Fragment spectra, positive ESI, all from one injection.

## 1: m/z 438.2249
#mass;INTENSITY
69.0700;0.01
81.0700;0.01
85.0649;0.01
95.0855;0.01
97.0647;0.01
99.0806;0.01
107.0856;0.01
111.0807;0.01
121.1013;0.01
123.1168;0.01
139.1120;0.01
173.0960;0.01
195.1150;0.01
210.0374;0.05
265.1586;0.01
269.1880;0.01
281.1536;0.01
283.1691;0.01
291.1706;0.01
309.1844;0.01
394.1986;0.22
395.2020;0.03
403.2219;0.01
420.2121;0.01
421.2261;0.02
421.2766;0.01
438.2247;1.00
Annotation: Ion C24H33NNaO5+, likely [M+Na]+ of C24H33NO5; structure open. (p = 0.91). Observed at 301 s.
Fragment ions: 69.0700 C5H9+ | 81.0700 C6H9+ | 95.0855 C7H11+ | 97.0647 C6H9O+ | 107.0856 C8H11+ | 121.1013 C9H13+ | 139.1120 C9H15O+ | 173.0960 C12H13O+ | 210.0374 C7H9NNaO5+ | 394.1986 C22H29NNaO4+ (C2H4O lost) | 438.2247 precursor

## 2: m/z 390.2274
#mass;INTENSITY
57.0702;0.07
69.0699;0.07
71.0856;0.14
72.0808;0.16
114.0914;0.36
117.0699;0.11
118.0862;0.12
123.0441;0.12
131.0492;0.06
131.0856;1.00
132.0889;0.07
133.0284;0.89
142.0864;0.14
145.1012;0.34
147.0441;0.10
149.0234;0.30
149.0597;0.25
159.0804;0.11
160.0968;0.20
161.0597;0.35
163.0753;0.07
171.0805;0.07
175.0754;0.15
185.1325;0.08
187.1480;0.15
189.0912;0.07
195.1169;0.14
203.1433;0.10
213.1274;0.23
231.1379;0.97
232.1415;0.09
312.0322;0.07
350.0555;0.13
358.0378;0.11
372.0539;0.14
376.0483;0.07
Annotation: Ion formula C22H32NO5+; adduct and structure open. Likely class: Naphthofurans. (p = 1.00). Observed at 300 s.
Fragment ions: 57.0702 C4H9+ | 69.0699 C5H9+ | 71.0856 C5H11+ | 72.0808 C4H10N+ | 114.0914 C6H12NO+ | 117.0699 C9H9+ | 118.0862 C5H12NO2+ | 123.0441 C7H7O2+ | 131.0492 C9H7O+ | 131.0856 C10H11+ | 133.0284 C8H5O2+ | 142.0864 C7H12NO2+ | 145.1012 C11H13+ | 147.0441 C9H7O2+ | 149.0234 C8H5O3+ | 149.0597 C9H9O2+ | 159.0804 C11H11O+ | 160.0968 C7H14NO3+ | 161.0597 C10H9O2+ | 163.0753 C10H11O2+ | 171.0805 C12H11O+ | 175.0754 C11H11O2+ | 185.1325 C14H17+ | 187.1480 C14H19+ | 189.0912 C12H13O2+ | 195.1169 C15H15+ | 203.1433 C14H19O+ | 213.1274 C15H17O+ | 231.1379 C15H19O2+

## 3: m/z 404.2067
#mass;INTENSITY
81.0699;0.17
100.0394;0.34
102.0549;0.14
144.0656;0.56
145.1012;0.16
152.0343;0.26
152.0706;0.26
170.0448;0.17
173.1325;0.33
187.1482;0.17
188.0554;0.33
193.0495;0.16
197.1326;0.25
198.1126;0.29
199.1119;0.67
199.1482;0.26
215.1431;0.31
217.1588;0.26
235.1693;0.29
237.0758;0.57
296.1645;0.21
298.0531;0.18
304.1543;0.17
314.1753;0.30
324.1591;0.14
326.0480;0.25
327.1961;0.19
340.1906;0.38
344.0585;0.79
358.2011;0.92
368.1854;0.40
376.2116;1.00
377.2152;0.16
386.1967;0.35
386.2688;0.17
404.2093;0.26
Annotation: Ion C22H30NO6+, likely [M+H]+ of C22H29NO6; structure open. (p = 0.96). Observed at 298 s.
Fragment ions: 81.0699 C6H9+ | 100.0394 C4H6NO2+ | 102.0549 C4H8NO2+ | 144.0656 C6H10NO3+ | 145.1012 C11H13+ | 152.0343 C7H6NO3+ | 152.0706 C8H10NO2+ | 170.0448 C7H8NO4+ | 173.1325 C13H17+ | 187.1482 C14H19+ | 188.0554 C7H10NO5+ | 193.0495 C10H9O4+ | 197.1326 C15H17+ | 198.1126 C10H16NO3+ | 199.1119 C14H15O+ | 199.1482 C15H19+ | 215.1431 C15H19O+ | 217.1588 C15H21O+ | 235.1693 C15H23O2+ | 237.0758 C12H13O5+ | 296.1645 C19H22NO2+ | 304.1543 C17H22NO4+ | 314.1753 C19H24NO3+ (C3H6O3 lost) | 324.1591 C20H22NO3+ (C2H8O3 lost) | 327.1961 C21H27O3+ (CH3NO3 lost) | 340.1906 C21H26NO3+ (CH2O2 + H2O lost) | 358.2011 C21H28NO4+ (CH2O2 lost) | 368.1854 C22H26NO4+ (2 H2O lost) | 376.2116 C21H30NO5+ (CO lost) | 386.1967 C22H28NO5+ (H2O lost) | 404.2093 precursor

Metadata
Organism: Alternaria
Mass spectrometer: Q Exactive
Preparation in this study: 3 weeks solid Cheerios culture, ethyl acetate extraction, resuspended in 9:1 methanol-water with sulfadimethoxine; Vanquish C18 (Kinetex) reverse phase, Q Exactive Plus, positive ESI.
Material: fungal culture extract
Method: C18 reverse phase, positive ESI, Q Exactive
Time: 3 weeks
Extract: ethyl acetate
Dataset: Chemical and Genetic Fungal Diversity
Accession: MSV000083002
